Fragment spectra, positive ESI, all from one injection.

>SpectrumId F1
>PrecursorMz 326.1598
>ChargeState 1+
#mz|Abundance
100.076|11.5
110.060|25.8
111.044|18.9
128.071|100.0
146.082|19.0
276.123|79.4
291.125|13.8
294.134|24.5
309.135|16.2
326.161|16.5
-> Composition C16H24NO6+; not identified further. Estimated probability 1.00. Retention time: 313 s.
Annotated peaks: 100.076 C5H10NO+; 110.060 C6H8NO+; 111.044 C6H7O2+; 128.071 C6H10NO2+; 146.082 C6H12NO3+; 276.123 C15H18NO4+ loss of CH6O2; 294.134 C15H20NO5+ loss of CH4O; 309.135 C16H21O6+ loss of NH3; 326.161 C16H24NO6+ precursor

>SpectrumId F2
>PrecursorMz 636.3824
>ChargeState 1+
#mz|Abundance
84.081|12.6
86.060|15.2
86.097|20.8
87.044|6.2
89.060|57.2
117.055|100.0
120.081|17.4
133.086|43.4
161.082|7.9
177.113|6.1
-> Composition C27H58NO15+; not identified further. Estimated probability 0.98. Retention time: 315 s.
Annotated peaks: 87.044 C4H7O2+; 89.060 C4H9O2+; 117.055 C5H9O3+; 133.086 C6H13O3+; 161.082 C7H13O4+; 177.113 C8H17O4+

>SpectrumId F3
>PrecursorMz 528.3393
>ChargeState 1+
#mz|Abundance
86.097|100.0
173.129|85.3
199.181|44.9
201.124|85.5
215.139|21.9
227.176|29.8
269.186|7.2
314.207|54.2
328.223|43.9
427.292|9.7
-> Likely formula C25H45N5O7 ([M+H]+, ion C25H46N5O7+). Class: Carboxylic acids and derivatives. Estimated probability 0.97. Retention time: 320 s.
Annotated peaks: 86.097 C5H12N+; 173.129 C8H17N2O2+; 199.181 C11H23N2O+; 201.124 C9H17N2O3+; 215.139 C10H19N2O3+; 227.176 C12H23N2O2+; 269.186 C14H25N2O3+; 314.207 C15H28N3O4+; 328.223 C16H30N3O4+; 427.292 C21H39N4O5+

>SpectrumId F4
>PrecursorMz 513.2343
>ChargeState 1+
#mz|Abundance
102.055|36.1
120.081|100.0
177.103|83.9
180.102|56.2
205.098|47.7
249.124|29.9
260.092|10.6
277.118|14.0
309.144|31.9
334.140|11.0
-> Likely formula C26H32N4O7 ([M+H]+, ion C26H33N4O7+). Class: Polypeptides. Estimated probability 1.00. Retention time: 374 s.
Annotated peaks: 102.055 C4H8NO2+; 120.081 C8H10N+; 177.103 C10H13N2O+; 180.102 C10H14NO2+; 205.098 C11H13N2O2+; 249.124 C13H17N2O3+; 260.092 C14H14NO4+; 277.118 C14H17N2O4+; 309.144 C15H21N2O5+; 334.140 C16H20N3O5+

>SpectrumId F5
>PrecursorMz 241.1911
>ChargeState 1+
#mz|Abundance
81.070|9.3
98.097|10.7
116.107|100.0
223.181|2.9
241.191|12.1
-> Composition C13H25N2O2+; not identified further. Class: Organooxygen compounds. Estimated probability 1.00. Retention time: 333 s.
Annotated peaks: 81.070 C6H9+; 98.097 C6H12N+; 116.107 C6H14NO+; 241.191 C13H25N2O2+ precursor

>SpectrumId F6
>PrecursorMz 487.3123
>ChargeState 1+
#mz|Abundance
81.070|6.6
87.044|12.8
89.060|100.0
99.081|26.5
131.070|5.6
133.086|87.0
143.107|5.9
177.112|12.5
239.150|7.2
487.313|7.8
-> Composition C22H47O11+; not identified further. Class: Organooxygen compounds. Estimated probability 0.98. Retention time: 304 s.
Annotated peaks: 81.070 C6H9+; 87.044 C4H7O2+; 89.060 C4H9O2+; 99.081 C6H11O+; 131.070 C6H11O3+; 133.086 C6H13O3+; 143.107 C8H15O2+; 177.112 C8H17O4+; 239.150 C10H23O6+; 487.313 C22H47O11+ precursor

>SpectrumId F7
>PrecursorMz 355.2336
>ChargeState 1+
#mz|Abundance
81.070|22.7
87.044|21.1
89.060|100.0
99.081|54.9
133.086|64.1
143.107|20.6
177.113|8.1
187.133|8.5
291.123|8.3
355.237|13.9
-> Likely formula C16H34O8 ([M+H]+, ion C16H35O8+). Estimated probability 0.97. Retention time: 265 s.
Annotated peaks: 81.070 C6H9+; 87.044 C4H7O2+; 89.060 C4H9O2+; 99.081 C6H11O+; 133.086 C6H13O3+; 143.107 C8H15O2+; 177.113 C8H17O4+; 187.133 C10H19O3+; 355.237 C16H35O8+ precursor

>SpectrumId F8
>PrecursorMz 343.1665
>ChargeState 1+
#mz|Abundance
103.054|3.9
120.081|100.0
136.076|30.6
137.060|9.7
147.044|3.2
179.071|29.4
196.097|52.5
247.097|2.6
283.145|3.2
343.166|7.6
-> Likely formula C19H22N2O4 ([M+H]+, ion C19H23N2O4+). Class: Carboxylic acids and derivatives. Estimated probability 0.97. Retention time: 283 s.
Annotated peaks: 120.081 C8H10N+; 136.076 C8H10NO+; 137.060 C8H9O2+; 179.071 C10H11O3+; 196.097 C10H14NO3+; 343.166 C19H23N2O4+ precursor
Chance of each structure for C19H22N2O4 [M+H]+: 0.19 COC(=O)C(Cc1ccc(O)cc1)NC(=O)C(N)Cc1ccccc1 (in silico); 0.81 none of these

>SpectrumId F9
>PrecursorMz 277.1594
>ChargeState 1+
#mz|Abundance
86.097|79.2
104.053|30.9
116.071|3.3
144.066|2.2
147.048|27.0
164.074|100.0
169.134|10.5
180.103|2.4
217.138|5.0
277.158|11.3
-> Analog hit: Leu-met | CSCCC(NC(=O)C(N)CC(C)C)C(=O)O | [M+H]+ | delta +14.0157 | +CH2. (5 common, 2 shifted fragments) That gives C12H24N2O3S ([M+H]+). Treat the relationship as a lead only. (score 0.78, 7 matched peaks). Retention time: 252 s.
Annotated peaks: 86.097 C5H12N+; 104.053 C4H10NS+; 116.071 C5H10NO2+; 144.066 C6H10NO3+; 147.048 C6H11O2S+; 164.074 C6H14NO2S+; 169.134 C9H17N2O+; 277.158 C12H25N2O3S+ precursor

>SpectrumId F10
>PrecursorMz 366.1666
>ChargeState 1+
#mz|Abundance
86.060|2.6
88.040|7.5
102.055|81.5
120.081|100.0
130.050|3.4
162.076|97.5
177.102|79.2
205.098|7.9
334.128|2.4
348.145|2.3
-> Likely formula C17H23N3O6 ([M+H]+, ion C17H24N3O6+). Estimated probability 0.93. Retention time: 249 s.
Annotated peaks: 88.040 C3H6NO2+; 102.055 C4H8NO2+; 120.081 C8H10N+; 162.076 C6H12NO4+; 177.102 C10H13N2O+; 205.098 C11H13N2O2+

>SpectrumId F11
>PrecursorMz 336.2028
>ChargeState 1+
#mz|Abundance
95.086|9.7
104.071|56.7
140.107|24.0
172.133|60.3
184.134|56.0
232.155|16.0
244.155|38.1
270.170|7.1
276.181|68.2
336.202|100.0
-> Likely formula C15H29NO7 ([M+H]+, ion C15H30NO7+). Estimated probability 0.97. Retention time: 257 s.
Annotated peaks: 95.086 C7H11+; 104.071 C4H10NO2+; 140.107 C8H14NO+; 172.133 C9H18NO2+; 184.134 C10H18NO2+; 232.155 C11H22NO4+; 244.155 C12H22NO4+ loss of C3H8O3; 270.170 C14H24NO4+ loss of CH6O3; 276.181 C13H26NO5+ loss of C2H4O2; 336.202 C15H30NO7+ precursor
Chance of each structure for C15H29NO7 [M+H]+: 0.16 COC(=O)CCCCCCC(NCC(O)C(O)CO)C(=O)OC (in silico); 0.84 none of these

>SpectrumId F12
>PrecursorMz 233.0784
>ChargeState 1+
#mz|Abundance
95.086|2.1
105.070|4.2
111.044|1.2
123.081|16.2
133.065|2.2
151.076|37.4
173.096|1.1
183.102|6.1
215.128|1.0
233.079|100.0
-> Likely formula C11H14O4 ([M+Na]+, ion C11H14NaO4+). Estimated probability 0.95. Retention time: 342 s.
Annotated peaks: 95.086 C7H11+; 105.070 C8H9+; 123.081 C8H11O+; 133.065 C9H9O+; 151.076 C9H11O2+ loss of C2H3NaO2; 233.079 C11H14NaO4+ precursor
Chance of each structure for C11H14O4 [M+Na]+: 0.16 COc1ccc(CCC(=O)O)cc1OC; 0.84 none of these

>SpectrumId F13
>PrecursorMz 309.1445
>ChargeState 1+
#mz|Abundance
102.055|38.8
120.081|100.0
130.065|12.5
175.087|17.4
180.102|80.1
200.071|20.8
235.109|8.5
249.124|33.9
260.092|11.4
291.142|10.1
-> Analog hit: 3-amino-4-((1-methoxy-1-oxo-3-phenylpropan-2-yl)amino)-2-oxobutanoic acid | COC(=O)C(Cc1ccccc1)NCC(N)C(=O)C(=O)O | [M+H]+ | delta +14.0157 | +CH2. 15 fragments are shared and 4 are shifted. So [M+H]+ of C15H20N2O5. Reads as one more CH2 (methylated form or homolog). Retention time: 261 s.
Annotated peaks: 102.055 C4H8NO2+; 120.081 C8H10N+; 130.065 C9H8N+; 175.087 C10H11N2O+; 180.102 C10H14NO2+; 200.071 C12H10NO2+; 235.109 C12H15N2O3+ loss of C3H6O2; 249.124 C13H17N2O3+ loss of C2H4O2; 260.092 C14H14NO4+ loss of CH7NO

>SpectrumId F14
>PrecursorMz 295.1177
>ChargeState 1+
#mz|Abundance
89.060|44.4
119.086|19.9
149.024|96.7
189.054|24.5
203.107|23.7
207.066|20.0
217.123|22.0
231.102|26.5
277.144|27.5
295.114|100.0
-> No annotation. Retention time: 305 s.

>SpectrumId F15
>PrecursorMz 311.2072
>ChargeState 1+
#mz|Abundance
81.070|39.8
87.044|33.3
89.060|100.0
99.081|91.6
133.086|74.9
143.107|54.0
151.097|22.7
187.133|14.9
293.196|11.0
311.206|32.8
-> Likely formula C14H30O7 ([M+H]+, ion C14H31O7+). Estimated probability 0.97. Retention time: 248 s.
Annotated peaks: 81.070 C6H9+; 87.044 C4H7O2+; 89.060 C4H9O2+; 99.081 C6H11O+; 133.086 C6H13O3+; 143.107 C8H15O2+; 151.097 C6H15O4+; 293.196 C14H29O6+ loss of H2O; 311.206 C14H31O7+ precursor

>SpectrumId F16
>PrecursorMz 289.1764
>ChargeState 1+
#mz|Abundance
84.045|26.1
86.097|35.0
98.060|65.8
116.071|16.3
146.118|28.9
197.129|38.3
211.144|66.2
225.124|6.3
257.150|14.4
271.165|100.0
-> Likely formula C13H24N2O5 ([M+H]+, ion C13H25N2O5+). Class: Carboxylic acids and derivatives. Estimated probability 0.99. Retention time: 260 s.
Annotated peaks: 84.045 C4H6NO+; 86.097 C5H12N+; 98.060 C5H8NO+; 116.071 C5H10NO2+; 146.118 C7H16NO2+; 197.129 C10H17N2O2+ loss of C3H8O3; 211.144 C11H19N2O2+ loss of C2H6O3; 225.124 C11H17N2O3+ loss of C2H8O2; 257.150 C12H21N2O4+ loss of CH4O; 271.165 C13H23N2O4+ loss of H2O
Chance of each structure for C13H24N2O5 [M+H]+: 0.13 COC(=O)CCC(N)C(=O)NC(CC(C)C)C(=O)OC (in silico); 0.87 none of these

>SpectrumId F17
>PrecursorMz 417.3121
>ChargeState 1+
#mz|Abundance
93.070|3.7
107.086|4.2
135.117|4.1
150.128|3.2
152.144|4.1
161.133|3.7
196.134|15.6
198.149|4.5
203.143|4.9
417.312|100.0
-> Likely formula C25H40N2O3 ([M+H]+, ion C25H41N2O3+). Estimated probability 0.89. Retention time: 338 s.
Annotated peaks: 93.070 C7H9+; 107.086 C8H11+; 135.117 C10H15+; 150.128 C10H16N+; 152.144 C10H18N+; 161.133 C12H17+; 196.134 C11H18NO2+; 198.149 C11H20NO2+; 203.143 C14H19O+; 417.312 C25H41N2O3+ precursor

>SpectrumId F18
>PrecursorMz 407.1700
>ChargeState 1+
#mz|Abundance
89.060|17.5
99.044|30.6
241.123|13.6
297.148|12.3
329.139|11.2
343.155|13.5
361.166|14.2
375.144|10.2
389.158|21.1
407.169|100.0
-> Likely formula C21H26O8 ([M+H]+, ion C21H27O8+). Estimated probability 0.87. Retention time: 361 s.
Annotated peaks: 89.060 C4H9O2+; 99.044 C5H7O2+; 241.123 C16H17O2+; 297.148 C19H21O3+; 329.139 C19H21O5+ loss of C2H6O3; 343.155 C20H23O5+ loss of CH2O2 + H2O; 361.166 C20H25O6+ loss of CH2O2; 375.144 C20H23O7+ loss of CH4O; 389.158 C21H25O7+ loss of H2O; 407.169 C21H27O8+ precursor

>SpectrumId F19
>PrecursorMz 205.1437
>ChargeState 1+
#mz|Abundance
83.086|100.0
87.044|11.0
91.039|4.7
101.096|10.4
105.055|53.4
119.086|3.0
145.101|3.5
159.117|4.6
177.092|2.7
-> Likely formula C10H20O4 ([M+H]+, ion C10H21O4+). Estimated probability 0.99. Retention time: 321 s.
Annotated peaks: 83.086 C6H11+; 87.044 C4H7O2+; 91.039 C3H7O3+; 101.096 C6H13O+; 105.055 C4H9O3+
Chance of each structure for C10H20O4 [M+H]+: 0.08 COCCC(=O)OCCCCCCO (in silico); 0.03 CC(O)CC(=O)OCCCCCCO (in silico); 0.89 none of these

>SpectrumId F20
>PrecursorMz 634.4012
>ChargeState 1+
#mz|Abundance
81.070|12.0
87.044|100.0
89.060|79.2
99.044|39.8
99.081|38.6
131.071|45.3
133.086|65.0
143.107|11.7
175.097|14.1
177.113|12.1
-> Likely formula C28H56O14 ([M+NH4]+, ion C28H60NO14+). Estimated probability 0.99. Retention time: 382 s.
Annotated peaks: 81.070 C6H9+; 87.044 C4H7O2+; 89.060 C4H9O2+; 99.044 C5H7O2+; 99.081 C6H11O+; 131.071 C6H11O3+; 133.086 C6H13O3+; 143.107 C8H15O2+; 175.097 C8H15O4+; 177.113 C8H17O4+

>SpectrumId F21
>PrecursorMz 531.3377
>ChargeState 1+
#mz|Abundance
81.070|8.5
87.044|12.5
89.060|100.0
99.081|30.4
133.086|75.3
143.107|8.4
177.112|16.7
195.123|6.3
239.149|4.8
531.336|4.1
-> Composition C24H51O12+; not identified further. Estimated probability 0.98. Retention time: 314 s.
Annotated peaks: 81.070 C6H9+; 87.044 C4H7O2+; 89.060 C4H9O2+; 99.081 C6H11O+; 133.086 C6H13O3+; 143.107 C8H15O2+; 177.112 C8H17O4+; 195.123 C8H19O5+; 239.149 C10H23O6+; 531.336 C24H51O12+ precursor

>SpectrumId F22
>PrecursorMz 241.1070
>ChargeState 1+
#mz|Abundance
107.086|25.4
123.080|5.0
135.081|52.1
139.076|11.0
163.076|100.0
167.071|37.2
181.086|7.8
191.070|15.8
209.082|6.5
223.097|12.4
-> Likely formula C12H16O5 ([M+H]+, ion C12H17O5+). Estimated probability 0.91. Retention time: 376 s.
Annotated peaks: 107.086 C8H11+; 123.080 C8H11O+; 135.081 C9H11O+; 139.076 C8H11O2+; 163.076 C10H11O2+ loss of C2H6O3; 167.071 C9H11O3+ loss of C3H6O2; 181.086 C10H13O3+ loss of C2H4O2; 191.070 C11H11O3+ loss of CH6O2; 209.082 C11H13O4+ loss of CH4O; 223.097 C12H15O4+ loss of H2O

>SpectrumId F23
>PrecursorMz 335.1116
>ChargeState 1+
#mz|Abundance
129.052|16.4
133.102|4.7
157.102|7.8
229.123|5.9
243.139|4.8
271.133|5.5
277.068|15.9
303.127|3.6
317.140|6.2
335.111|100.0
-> Likely formula C15H20O7 ([M+Na]+, ion C15H20NaO7+). Estimated probability 0.92. Retention time: 311 s.
Annotated peaks: 129.052 C4H10NaO3+; 133.102 C10H13+; 157.102 C12H13+; 277.068 C12H14NaO6+ loss of C3H6O; 335.111 C15H20NaO7+ precursor

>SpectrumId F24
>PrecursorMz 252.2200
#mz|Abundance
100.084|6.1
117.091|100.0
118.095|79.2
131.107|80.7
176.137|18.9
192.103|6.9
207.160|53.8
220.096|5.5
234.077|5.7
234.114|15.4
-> No confident match or formula. Retention time: 272 s.

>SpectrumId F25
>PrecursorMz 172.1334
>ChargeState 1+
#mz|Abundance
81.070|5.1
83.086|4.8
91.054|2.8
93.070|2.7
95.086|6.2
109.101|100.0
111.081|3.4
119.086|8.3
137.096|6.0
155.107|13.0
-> Likely formula C9H14O2 ([M+NH4]+, ion C9H18NO2+). Estimated probability 0.83. Retention time: 348 s.
Annotated peaks: 81.070 C6H9+ loss of C3H9NO2; 83.086 C6H11+ loss of C3H7NO2; 95.086 C7H11+ loss of C2H7NO2; 109.101 C8H13+ loss of CH5NO2; 119.086 C9H11+ loss of 2 H2O + NH3; 137.096 C9H13O+ loss of H2O + NH3; 155.107 C9H15O2+ loss of NH3

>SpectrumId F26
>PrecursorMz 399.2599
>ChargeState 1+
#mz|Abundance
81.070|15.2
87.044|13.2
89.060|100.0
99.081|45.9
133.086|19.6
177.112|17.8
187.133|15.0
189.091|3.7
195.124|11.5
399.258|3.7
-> Likely formula C18H38O9 ([M+H]+, ion C18H39O9+). Estimated probability 0.91. Retention time: 280 s.
Annotated peaks: 81.070 C6H9+; 87.044 C4H7O2+; 89.060 C4H9O2+; 99.081 C6H11O+; 133.086 C6H13O3+; 177.112 C8H17O4+; 187.133 C10H19O3+; 195.124 C8H19O5+; 399.258 C18H39O9+ precursor

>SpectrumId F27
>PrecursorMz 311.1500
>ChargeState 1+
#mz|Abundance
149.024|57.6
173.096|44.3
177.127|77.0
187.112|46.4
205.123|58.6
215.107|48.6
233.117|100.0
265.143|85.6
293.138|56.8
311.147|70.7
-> Likely formula C16H22O6 ([M+H]+, ion C16H23O6+). Estimated probability 0.94. Retention time: 380 s.
Annotated peaks: 149.024 C8H5O3+; 173.096 C12H13O+; 177.127 C12H17O+; 187.112 C13H15O+; 205.123 C13H17O2+; 215.107 C14H15O2+ loss of C2H8O4; 233.117 C14H17O3+ loss of C2H6O3; 265.143 C15H21O4+ loss of CH2O2; 293.138 C16H21O5+ loss of H2O; 311.147 C16H23O6+ precursor

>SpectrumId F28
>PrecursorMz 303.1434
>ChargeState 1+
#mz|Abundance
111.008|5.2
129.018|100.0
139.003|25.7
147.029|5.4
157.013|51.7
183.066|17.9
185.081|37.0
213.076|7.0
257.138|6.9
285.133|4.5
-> Composition C14H23O7+; not identified further. Estimated probability 1.00. Retention time: 352 s.
Annotated peaks: 111.008 C5H3O3+; 129.018 C5H5O4+; 147.029 C5H7O5+; 157.013 C6H5O5+; 183.066 C9H11O4+; 185.081 C9H13O4+; 213.076 C10H13O5+ loss of C4H10O2; 257.138 C13H21O5+ loss of CH2O2; 285.133 C14H21O6+ loss of H2O

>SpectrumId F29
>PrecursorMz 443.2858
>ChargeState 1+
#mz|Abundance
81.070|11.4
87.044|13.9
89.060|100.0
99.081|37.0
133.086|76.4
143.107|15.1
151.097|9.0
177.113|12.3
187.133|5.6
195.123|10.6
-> Likely formula C20H42O10 ([M+H]+, ion C20H43O10+). Class: Organooxygen compounds. Estimated probability 0.97. Retention time: 295 s.
Annotated peaks: 81.070 C6H9+; 87.044 C4H7O2+; 89.060 C4H9O2+; 99.081 C6H11O+; 133.086 C6H13O3+; 143.107 C8H15O2+; 151.097 C6H15O4+; 177.113 C8H17O4+; 187.133 C10H19O3+; 195.123 C8H19O5+
Chance of each structure for C20H42O10 [M+H]+: 0.08 CCC(CO)(COCCOCCOCCO)COCCOCCOCCOCCO (in silico); 0.07 CCC(COCCOCCO)(COCCOCCO)COCCOCCOCCO; 0.04 CCC(O)COCCOCCOCCOCCOCCOCCOCCOCCO; 0.03 OCCOCCOCCOCCOCCCCC(O)COCCOCCOCCO (in silico); 0.78 none of these

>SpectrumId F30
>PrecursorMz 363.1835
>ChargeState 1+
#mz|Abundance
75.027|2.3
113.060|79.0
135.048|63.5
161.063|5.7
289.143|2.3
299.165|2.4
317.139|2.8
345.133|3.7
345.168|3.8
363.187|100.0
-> No annotation. Retention time: 323 s.

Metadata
Source given for the study: environmental samples
Acquired on: Q Exactive
Preparation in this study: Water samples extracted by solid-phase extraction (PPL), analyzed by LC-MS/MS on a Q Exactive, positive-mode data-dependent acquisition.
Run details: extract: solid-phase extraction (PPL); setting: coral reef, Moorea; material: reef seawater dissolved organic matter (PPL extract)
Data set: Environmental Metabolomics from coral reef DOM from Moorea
